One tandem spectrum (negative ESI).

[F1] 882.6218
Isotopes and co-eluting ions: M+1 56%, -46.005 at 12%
{mz 303.2323 intensity 1000 "C20H31O2-"; mz 277.2168 intensity 902 "C18H29O2-"; mz 305.2493 intensity 532 "C20H33O2-"; mz 297.2815 intensity 487; mz 808.5873 intensity 397 "C46H83NO8P- (C3H6O2 lost)"; mz 323.2943 intensity 348; mz 281.2502 intensity 295; mz 295.2646 intensity 219 "C19H35O2-"; mz 267.2324 intensity 182 "C17H31O2-"; mz 870.2744 intensity 168}
Result: Fragments are those of a phosphatidylcholine. Mass fits PC 39:4, C47H86NO8P, as [M+CH3COO]-. It comes off at 14.2 min. Collision energy 30.

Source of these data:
Source: Caenorhabditis elegans
Instrument: Thermo Orbitrap ID-X Tribrid
Study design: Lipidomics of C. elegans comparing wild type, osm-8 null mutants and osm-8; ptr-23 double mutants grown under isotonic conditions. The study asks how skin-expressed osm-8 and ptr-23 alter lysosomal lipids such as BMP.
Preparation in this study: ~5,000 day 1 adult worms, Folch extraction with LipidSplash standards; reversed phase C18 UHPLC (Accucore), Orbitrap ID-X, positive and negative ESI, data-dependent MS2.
Material: whole worms (day 1 adults)
Genotype: wild type
Method: negative mode lipidomics, C18
Medium: NGM plates with OP50, 51 mM NaCl
Time: day 1 adult
Title: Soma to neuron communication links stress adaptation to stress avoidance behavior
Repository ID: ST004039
